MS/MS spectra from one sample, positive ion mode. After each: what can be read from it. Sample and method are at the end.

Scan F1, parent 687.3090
70.0652: I = 801 C4H8N+
127.0865: I = 149 C6H11N2O+
155.0814: I = 108 C7H11N2O2+
157.0972: I = 64 C7H13N2O2+
167.0818: I = 30
185.0920: I = 91 C8H13N2O3+
188.0704: I = 67 C11H10NO2+
197.0914: I = 36
205.0971: I = 166 C11H13N2O2+
224.1028: I = 93 C10H14N3O3+
242.1131: I = 80 C10H16N3O4+
293.1229: I = 48 C12H21O8+
302.1496: I = 1000 C16H20N3O3+
303.1534: I = 50
340.1612: I = 38
350.1452: I = 65
368.1561: I = 77
386.1667: I = 41 C15H24N5O7+
Likely formula C31H42N8O10 ([M+H]+, ion C31H43N8O10+). Class: Polypeptides. tR 3.1 min.

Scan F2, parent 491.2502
70.0652: I = 828 C4H8N+
71.0685: I = 13
86.0964: I = 26
120.0808: I = 153 C8H10N+
183.1490: I = 33
185.0921: I = 28
191.1176: I = 19
213.0870: I = 27
217.0970: I = 63 C12H13N2O2+
229.1545: I = 1000 C11H21N2O3+
230.1580: I = 47
235.1074: I = 55 C12H15N2O3+
263.1021: I = 28
344.1821: I = 14
The ion is C24H35N4O7+. tR 3.4 min.

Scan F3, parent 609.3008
70.0653: I = 61 C4H8N+
86.0964: I = 75 C5H12N+
89.0597: I = 81
133.0852: I = 34
183.1485: I = 20
211.1439: I = 44 C11H19N2O2+
215.1375: I = 27
225.0840: I = 28
324.1519: I = 29
324.2268: I = 21
405.1886: I = 31
423.1990: I = 59
448.2303: I = 32
464.2237: I = 23
492.2210: I = 94 C24H31N5NaO5+
510.2320: I = 1000 C24H33N5NaO6+ (C5H9NO lost)
511.2352: I = 101
609.3000: I = 436 C29H42N6NaO7+ (precursor)
Likely formula C29H42N6O7 ([M+Na]+, ion C29H42N6NaO7+). tR 3.5 min.

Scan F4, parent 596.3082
70.0652: I = 714 C4H8N+
86.0964: I = 97 C5H12N+
120.0806: I = 68 C8H10N+
127.0865: I = 812 C6H11N2O+
136.0756: I = 478 C8H10NO+
155.0814: I = 1000 C7H11N2O2+
156.0854: I = 29
166.0863: I = 61 C9H12NO2+
181.0970: I = 45 C9H13N2O2+
217.1328: I = 29
249.1595: I = 275 C14H21N2O2+
263.1387: I = 886 C14H19N2O3+
264.1418: I = 62
277.1539: I = 73 C15H21N2O3+
302.1494: I = 30
303.1331: I = 67 C16H19N2O4+
320.1599: I = 269 C16H22N3O4+
443.2284: I = 61 C23H31N4O5+
The ion is C31H42N5O7+. This ion alone may not settle the call. tR 3.7 min.

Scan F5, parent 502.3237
70.0652: I = 305 C4H8N+
72.0808: I = 73 C4H10N+
86.0964: I = 1000 C5H12N+
101.0709: I = 37
136.0757: I = 36
159.0764: I = 30
173.1285: I = 590 C8H17N2O2+
189.1236: I = 110 C8H17N2O3+
199.1803: I = 390 C11H23N2O+
201.1232: I = 836 C9H17N2O3+
202.1262: I = 36
215.1386: I = 37
227.1752: I = 195 C12H23N2O2+
229.1545: I = 193 C11H21N2O3+
246.1235: I = 443 C13H16N3O2+
269.1858: I = 38
274.1179: I = 101 C14H16N3O3+
314.2068: I = 114 C15H28N3O4+
Likely formula C23H43N5O7 ([M+H]+, ion C23H44N5O7+). tR 3.2 min.

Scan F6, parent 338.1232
103.0387: I = 42 C4H7O3+
109.8992: I = 25
130.0652: I = 1000 C9H8N+
131.0718: I = 32
146.0600: I = 178 C9H8NO+
160.0756: I = 754 C10H10NO+
182.1660: I = 27
188.0707: I = 35
198.0546: I = 29
204.0662: I = 61 C11H10NO3+
214.0491: I = 33
232.9283: I = 116
250.9388: I = 59
270.2321: I = 45
274.1085: I = 103
292.1167: I = 42
307.1049: I = 126 C15H17NO6+•
315.8852: I = 124
Likely formula C16H19NO7 ([M+H]+, ion C16H20NO7+). tR 3.9 min.

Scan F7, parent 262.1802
57.0703: I = 19
58.0654: I = 1000 C3H8N+
59.0689: I = 23
81.0699: I = 115 C6H9+
84.0807: I = 68 C5H10N+
87.0439: I = 120 C4H7O2+
90.9766: I = 18
95.0856: I = 13
123.1167: I = 359 C9H15+
124.1202: I = 25
140.1434: I = 63 C9H18N+
175.0276: I = 71
176.1433: I = 338 C12H18N+ (C4H6O2 lost)
193.0380: I = 50
220.1116: I = 174
221.1152: I = 55
241.2033: I = 302
262.1800: I = 847 C16H24NO2+ (precursor)
Likely formula C16H23NO2 ([M+H]+, ion C16H24NO2+). tR 3.9 min.
Candidates for C16H23NO2 [M+H]+, with the chance of each: (2,2,6,6-tetramethylpiperidin-4-yl) benzoate, CC1(C)CC(OC(=O)c2ccccc2)CC(C)(C)N1: 31% | none of these: 69%

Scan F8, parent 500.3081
69.0698: I = 10
70.0652: I = 461 C4H8N+
72.0808: I = 20
86.0964: I = 362 C5H12N+
120.0804: I = 19
159.0770: I = 51 C6H11N2O3+
171.1126: I = 20
177.0549: I = 39
183.1500: I = 36
229.1545: I = 1000 C11H21N2O3+
230.1578: I = 54
The ion is C23H42N5O7+. Class: Polypeptides. tR 3.4 min.

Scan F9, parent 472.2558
70.0652: I = 1000 C4H8N+
86.0964: I = 145 C5H12N+
125.0709: I = 15
143.1178: I = 107 C7H15N2O+
171.1127: I = 38
188.0706: I = 59 C11H10NO2+
205.0970: I = 196 C11H13N2O2+
229.1547: I = 16
256.1441: I = 26
302.1496: I = 777 C16H20N3O3+
303.1526: I = 38
Likely formula C24H33N5O5 ([M+H]+, ion C24H34N5O5+). Class: Polypeptides. tR 3.7 min.
Candidates for C24H33N5O5 [M+H]+, with the chance of each: CC(C)CC(N)C(=O)NCC(=O)N1CCCC1C(=O)NC(Cc1c[nH]c2ccccc12)C(=O)O (in silico): 17% | CCC(C)C(N)C(=O)NCC(=O)N1CCCC1C(=O)NC(Cc1c[nH]c2ccccc12)C(=O)O (in silico): 3% | none of these: 80%

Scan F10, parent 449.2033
70.0652: I = 1000 C4H8N+
72.0808: I = 52 C4H10N+
86.0964: I = 173 C5H12N+
116.0706: I = 205 C5H10NO2+
120.0807: I = 523 C8H10N+
136.0757: I = 537 C8H10NO+
141.1022: I = 549 C7H13N2O+
143.1180: I = 53 C7H15N2O+
169.0971: I = 408 C8H13N2O2+
171.1128: I = 108 C8H15N2O2+
217.1334: I = 314 C13H17N2O+
229.1548: I = 41 C11H21N2O3+
245.1284: I = 189 C14H17N2O2+
279.1335: I = 62 C14H19N2O4+
281.1129: I = 180 C13H17N2O5+
287.0550: I = 97 C15H11O6+
302.1343: I = 51 C12H20N3O6+
378.1656: I = 156 C18H24N3O6+ (C3H5NO lost)
Likely formula C21H28N4O7 ([M+H]+, ion C21H29N4O7+). Class: Polypeptides. tR 2.8 min.
Candidates for C21H28N4O7 [M+H]+, with the chance of each: CC(N)C(=O)N1CCCC1C(=O)NC(Cc1ccccc1)C(=O)NC(CC(=O)O)C(=O)O (in silico): 22% | none of these: 78%

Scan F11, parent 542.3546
70.0652: I = 611 C4H8N+
72.0808: I = 121 C4H10N+
86.0964: I = 256 C5H12N+
169.1334: I = 22
183.1490: I = 74 C10H19N2O+
185.1646: I = 25
197.1282: I = 39
199.1082: I = 39
199.1803: I = 332 C11H23N2O+
211.1441: I = 128 C11H19N2O2+
213.1584: I = 37
217.1181: I = 1000 C9H17N2O4+
218.1215: I = 35
227.1752: I = 481 C12H23N2O2+
229.1543: I = 97 C11H21N2O3+
302.1505: I = 20
316.1872: I = 27
324.2281: I = 27
The ion is C26H48N5O7+. Class: Polypeptides. tR 3.3 min.

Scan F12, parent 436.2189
70.0651: I = 20
72.0808: I = 276 C4H10N+
86.0964: I = 19
87.0553: I = 22
88.0394: I = 29
120.0807: I = 389 C8H10N+
127.0864: I = 70 C6H11N2O+
141.1022: I = 149 C7H13N2O+
169.0971: I = 191 C8H13N2O2+
186.1236: I = 1000 C8H16N3O2+
187.1276: I = 23
214.1183: I = 127 C9H16N3O3+
219.1488: I = 22
223.1076: I = 142 C11H15N2O3+
229.1335: I = 31
299.1390: I = 15
302.1494: I = 26
332.1599: I = 25
Likely formula C20H29N5O6 ([M+H]+, ion C20H30N5O6+). Class: Polypeptides. tR 3.0 min.
Candidates for C20H29N5O6 [M+H]+, with the chance of each: CC(C)C(NC(=O)C(N)CC(N)=O)C(=O)NC(Cc1ccccc1)C(=O)NCC(=O)O (in silico): 21% | none of these: 79%

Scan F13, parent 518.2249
70.0652: I = 649 C4H8N+
72.0808: I = 37
86.0964: I = 190 C5H12N+
130.0651: I = 127 C9H8N+
148.0603: I = 76 C5H10NO4+
156.0808: I = 38
157.0974: I = 40
157.1335: I = 58 C8H17N2O+
159.0917: I = 44 C10H11N2+
173.1287: I = 40
185.0920: I = 68 C8H13N2O3+
185.1284: I = 68 C9H17N2O2+
187.1076: I = 53 C8H15N2O3+
229.1545: I = 83 C11H21N2O3+
245.1130: I = 1000 C10H17N2O5+
246.1176: I = 55
257.0915: I = 47 C14H13N2O3+
332.1449: I = 36
Likely formula C24H31N5O8 ([M+H]+, ion C24H32N5O8+). Class: Polypeptides. tR 2.8 min.
Candidates for C24H31N5O8 [M+H]+, with the chance of each: NC(Cc1c[nH]c2ccccc12)C(=O)NC(CO)C(=O)N1CCCC1C(=O)NC(CCC(=O)O)C(=O)O (in silico): 20% | none of these: 80%

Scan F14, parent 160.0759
76.9328: I = 16
114.0372: I = 66
115.0541: I = 17
117.0573: I = 350 C8H7N+•
117.9595: I = 64
119.9570: I = 24
128.0494: I = 240 C9H6N+ (CH4O lost)
128.9508: I = 11
129.0576: I = 80
132.0445: I = 16
132.0808: I = 29
135.9702: I = 22
138.0341: I = 22
142.0652: I = 13
144.0445: I = 16
145.0521: I = 909 C9H7NO+•
146.0602: I = 97 C9H8NO+ (CH2 lost)
160.0756: I = 1000 C10H10NO+ (precursor)
The ion is C10H10NO+. tR 3.7 min.

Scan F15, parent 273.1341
85.0397: I = 29
87.0553: I = 69 C3H7N2O+
98.0236: I = 36
130.0652: I = 301 C9H8N+
132.0809: I = 173 C9H10N+
142.0610: I = 316 C5H8N3O2+
158.0838: I = 182 C10H10N2+•
159.0917: I = 1000 C10H11N2+
169.0760: I = 586 C11H9N2+
170.0788: I = 22
197.0713: I = 35
211.0865: I = 160 C13H11N2O+ (CH6N2O lost)
214.0972: I = 19
228.1140: I = 86 C13H14N3O+ (CH3NO lost)
238.0972: I = 18
239.0810: I = 120
256.1075: I = 196 C14H14N3O2+ (NH3 lost)
273.1324: I = 46 C14H17N4O2+ (precursor)
Ion formula probably C14H17N4O2+. Possibly formed in the source. tR 3.6 min.

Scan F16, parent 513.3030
70.0652: I = 508 C4H8N+
86.0964: I = 299 C5H12N+
115.0866: I = 44 C5H11N2O+
127.0865: I = 82 C6H11N2O+
155.0814: I = 157 C7H11N2O2+
171.1127: I = 47 C8H15N2O2+
183.1490: I = 66 C10H19N2O+
212.1028: I = 68 C9H14N3O3+
229.1544: I = 1000 C11H21N2O3+
230.1134: I = 124 C9H16N3O4+
230.1575: I = 48
269.1244: I = 58 C11H17N4O4+
285.1555: I = 37
286.1760: I = 146 C13H24N3O4+
297.1915: I = 29
354.2130: I = 96 C16H28N5O4+
382.2078: I = 67 C17H28N5O5+
400.2184: I = 31
Likely formula C23H40N6O7 ([M+H]+, ion C23H41N6O7+). Class: Polypeptides. tR 3.1 min.

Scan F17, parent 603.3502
70.0653: I = 544 C4H8N+
86.0964: I = 330 C5H12N+
87.0554: I = 146 C3H7N2O+
120.0808: I = 683 C8H10N+
183.1493: I = 50 C10H19N2O+
184.1086: I = 50 C8H14N3O2+
212.1026: I = 53 C9H14N3O3+
215.1390: I = 27
229.1545: I = 1000 C11H21N2O3+
230.1577: I = 54
233.1647: I = 648 C14H21N2O+
261.1596: I = 272 C15H21N2O2+
267.1338: I = 122 C13H19N2O4+
308.1604: I = 60 C15H22N3O4+
309.1445: I = 247 C15H21N2O5+
325.1863: I = 29
326.1715: I = 72 C15H24N3O5+
343.1975: I = 53 C15H27N4O5+
Likely formula C30H46N6O7 ([M+H]+, ion C30H47N6O7+). Class: Polypeptides. tR 3.6 min.

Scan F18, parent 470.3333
70.0652: I = 415 C4H8N+
72.0808: I = 19
84.0808: I = 74 C5H10N+
86.0964: I = 123 C5H12N+
101.1072: I = 13
129.1021: I = 363 C6H13N2O+
143.1176: I = 21
162.0370: I = 38
171.1128: I = 66 C8H15N2O2+
183.1489: I = 35
187.1076: I = 294 C8H15N2O3+
197.1645: I = 15
211.1438: I = 32
224.1763: I = 21
229.1545: I = 1000 C11H21N2O3+
230.1578: I = 45
242.1862: I = 32
342.2379: I = 26
The ion is C23H44N5O5+. tR 3.0 min.

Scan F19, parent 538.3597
70.0652: I = 400 C4H8N+
86.0964: I = 72 C5H12N+
169.1334: I = 468 C9H17N2O+
170.1369: I = 19
183.1494: I = 27
197.1283: I = 1000 C10H17N2O2+
198.1318: I = 49
211.1438: I = 36
229.1545: I = 625 C11H21N2O3+
230.1579: I = 32
310.2121: I = 51 C16H28N3O3+
342.2383: I = 30
Likely formula C27H47N5O6 ([M+H]+, ion C27H48N5O6+). Class: Polypeptides. tR 3.8 min.
Candidates for C27H47N5O6 [M+H]+, with the chance of each: CCC(C)C(NC(=O)C1CCCN1C(=O)C(CC(C)C)NC(=O)C(NC(=O)C1CCCN1)C(C)C)C(=O)O (in silico): 7% | CCC(C)C(N)C(=O)N1CCCC1C(=O)NC(C(=O)N1CCCC1C(=O)NC(CC(C)C)C(=O)O)C(C)C (in silico): 3% | none of these: 90%

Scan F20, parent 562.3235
70.0652: I = 538 C4H8N+
72.0808: I = 48 C4H10N+
86.0964: I = 29
120.0806: I = 13
136.0757: I = 532 C8H10NO+
137.0794: I = 14
143.1179: I = 49 C7H15N2O+
171.1127: I = 107 C8H15N2O2+
183.1491: I = 31
211.1431: I = 11
229.1545: I = 1000 C11H21N2O3+
230.1582: I = 40
233.1283: I = 39
261.1232: I = 33
263.1395: I = 10
286.1757: I = 11
289.1546: I = 17
392.2170: I = 33
Likely formula C28H43N5O7 ([M+H]+, ion C28H44N5O7+). Class: Polypeptides. tR 3.4 min.

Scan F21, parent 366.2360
70.0653: I = 46 C4H8N+
72.0808: I = 31 C4H10N+
86.0965: I = 40 C5H12N+
120.0806: I = 71 C8H10N+
121.0841: I = 25
136.0616: I = 26
140.0686: I = 41 C5H11NNaO2+
150.0523: I = 10
154.0838: I = 241 C6H13NNaO2+
164.0681: I = 92 C7H11NNaO2+
203.0535: I = 18
219.1494: I = 10
220.1525: I = 23
235.1417: I = 25
253.1521: I = 744 C11H22N2NaO3+
254.1550: I = 31
267.1671: I = 71 C12H24N2NaO3+ (C5H9NO lost)
366.2361: I = 1000 C17H33N3NaO4+ (precursor)
Likely formula C17H33N3O4 ([M+Na]+, ion C17H33N3NaO4+). tR 3.4 min.

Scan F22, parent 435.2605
70.0652: I = 29
72.0807: I = 19
86.0964: I = 1000 C5H12N+
87.0999: I = 17
120.0808: I = 138 C8H10N+
177.1022: I = 313 C10H13N2O+
205.0972: I = 135 C11H13N2O2+
231.1704: I = 85 C11H23N2O3+
233.1651: I = 17
361.1620: I = 23
Likely formula C22H34N4O5 ([M+H]+, ion C22H35N4O5+). Class: Polypeptides. tR 3.6 min.

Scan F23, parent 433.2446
70.0652: I = 1000 C4H8N+
71.0685: I = 18
86.0964: I = 100 C5H12N+
116.0706: I = 11
120.0807: I = 22
127.0865: I = 196 C6H11N2O+
143.1178: I = 26
155.0814: I = 301 C7H11N2O2+
156.0857: I = 11
166.0863: I = 34
171.1125: I = 33
217.1334: I = 38
263.1388: I = 709 C14H19N2O3+
264.1421: I = 56
274.1545: I = 13
303.1324: I = 16
320.1603: I = 121 C16H22N3O4+
321.1643: I = 10
Likely formula C22H32N4O5 ([M+H]+, ion C22H33N4O5+). Class: Polypeptides. tR 3.5 min.
Candidates for C22H32N4O5 [M+H]+, with the chance of each: CC(C)CC(N)C(=O)NCC(=O)N1CCCC1C(=O)NC(Cc1ccccc1)C(=O)O (in silico): 9% | CCC(C)C(N)C(=O)NCC(=O)N1CCCC1C(=O)NC(Cc1ccccc1)C(=O)O (in silico): 5% | none of these: 86%

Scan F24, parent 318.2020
60.0446: I = 74 C2H6NO+
70.0651: I = 38 C4H8N+
72.0808: I = 210 C4H10N+
86.0964: I = 559 C5H12N+
87.0552: I = 59 C3H7N2O+
114.0914: I = 45
118.0863: I = 74 C5H12NO2+
120.0805: I = 32
129.1022: I = 25
132.1020: I = 61 C6H14NO2+
155.1178: I = 28 C8H15N2O+
159.1128: I = 1000 C7H15N2O2+
160.1165: I = 30
173.1284: I = 506 C8H17N2O2+
187.1078: I = 118 C8H15N2O3+
201.1232: I = 93 C9H17N2O3+
205.1182: I = 208
219.1338: I = 19 C9H19N2O4+ (C5H9NO lost)
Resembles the [M+H]+ spectrum of Ser-Ile (CCC(C)C(NC(=O)C(N)CO)C(=O)O, m/z 219.1339); the precursor differs by +C5H9NO. Likely C14H27N3O5, observed as [M+H]+. The formula is firmer than the structure. tR 2.9 min.

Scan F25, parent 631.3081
70.0652: I = 926 C4H8N+
102.0549: I = 38
130.0651: I = 184 C9H8N+
156.0806: I = 47 C11H10N+
157.0970: I = 64 C7H13N2O2+
159.0916: I = 65 C10H11N2+
185.0921: I = 75 C8H13N2O3+
197.1286: I = 38
199.1076: I = 632 C9H15N2O3+
227.1024: I = 1000 C10H15N2O4+
228.1107: I = 52
243.1337: I = 416 C11H19N2O4+
245.1129: I = 48 C10H17N2O5+
257.0919: I = 71 C14H13N2O3+
261.1444: I = 112 C11H21N2O5+
314.1346: I = 60 C13H20N3O6+
340.1861: I = 63 C16H26N3O5+
358.1969: I = 464 C16H28N3O6+
Likely formula C30H42N6O9 ([M+H]+, ion C30H43N6O9+). Class: Polypeptides. tR 3.5 min.
Candidates for C30H42N6O9 [M+H]+, with the chance of each: CC(C)CC(NC(=O)C(CCC(=O)O)NC(=O)C1CCCN1C(=O)C(CO)NC(=O)C(N)Cc1c[nH]c2ccccc12)C(=O)O (in silico): 10% | CCC(C)C(NC(=O)C(CCC(=O)O)NC(=O)C1CCCN1C(=O)C(CO)NC(=O)C(N)Cc1c[nH]c2ccccc12)C(=O)O (in silico): 3% | none of these: 87%

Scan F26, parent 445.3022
69.0700: I = 24
70.0652: I = 33
86.0964: I = 1000 C5H12N+
87.0557: I = 16
87.0997: I = 22
132.1019: I = 19
173.1284: I = 556 C8H17N2O2+
174.1316: I = 19
199.1805: I = 33
201.1232: I = 279 C9H17N2O3+
202.1270: I = 10
245.1860: I = 158 C12H25N2O3+
Likely formula C21H40N4O6 ([M+H]+, ion C21H41N4O6+). tR 3.6 min.

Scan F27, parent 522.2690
70.0653: I = 82 C4H8N+
72.0809: I = 30
86.0964: I = 103 C5H12N+
120.0808: I = 15
138.0524: I = 56 C5H9NNaO2+
181.0732: I = 75 C10H10N2Na+
233.1658: I = 12
237.1207: I = 79 C10H18N2NaO3+
308.1360: I = 15
326.1469: I = 170 C16H21N3NaO3+
336.1884: I = 14
371.6642: I = 12
392.2026: I = 35
423.1999: I = 1000 C21H28N4NaO4+ (C5H9NO lost)
424.2021: I = 87
522.2684: I = 733 C26H37N5NaO5+ (precursor)
Likely formula C26H37N5O5 ([M+Na]+, ion C26H37N5NaO5+). Class: Polypeptides. tR 3.5 min.
Candidates for C26H37N5O5 [M+Na]+, with the chance of each: CC(C)C(NC(=O)C1CCCN1C(=O)C(NC(=O)C(N)Cc1c[nH]c2ccccc12)C(C)C)C(=O)O (in silico): 22% | none of these: 78%

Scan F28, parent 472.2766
70.0652: I = 376 C4H8N+
72.0809: I = 85 C4H10N+
84.0808: I = 38
86.0964: I = 727 C5H12N+
87.0997: I = 28
129.1018: I = 24
169.0970: I = 56 C8H13N2O2+
173.0920: I = 1000 C7H13N2O3+
173.1286: I = 23
174.0957: I = 35
183.1492: I = 20
185.1649: I = 35
187.1078: I = 86 C8H15N2O3+
188.1120: I = 25
211.1433: I = 23
213.1598: I = 34
282.1800: I = 31
286.1750: I = 29
Likely formula C21H37N5O7 ([M+H]+, ion C21H38N5O7+). tR 3.0 min.

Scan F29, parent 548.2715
70.0652: I = 655 C4H8N+
86.0964: I = 58 C5H12N+
120.0808: I = 108 C8H10N+
132.1018: I = 21
167.0815: I = 19
177.1022: I = 306 C10H13N2O+
183.1492: I = 29
185.0920: I = 138 C8H13N2O3+
196.0608: I = 19
205.0971: I = 129 C11H13N2O2+
213.0868: I = 81 C9H13N2O4+
229.1546: I = 1000 C11H21N2O3+
230.1580: I = 49
263.1027: I = 33
267.1337: I = 25
309.1443: I = 37
320.1239: I = 28
344.1816: I = 37
Likely formula C26H37N5O8 ([M+H]+, ion C26H38N5O8+). tR 3.5 min.
Candidates for C26H37N5O8 [M+H]+, with the chance of each: CCC(C)C(NC(=O)C1CCCN1C(=O)C(CC(=O)O)NC(=O)C(Cc1ccccc1)NC(=O)CN)C(=O)O (in silico): 7% | CC(C)CC(NC(=O)C1CCCN1C(=O)C(CC(=O)O)NC(=O)C(Cc1ccccc1)NC(=O)CN)C(=O)O (in silico): 3% | none of these: 90%

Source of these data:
Study organism: Mammalia
Acquired on: Q Exactive
Method: LC-MS/MS, Q Exactive, DDA
Material: in vitro digested food
Extract: 50% methanol
Study: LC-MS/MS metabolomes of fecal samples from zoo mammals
Keywords: Feces
MassIVE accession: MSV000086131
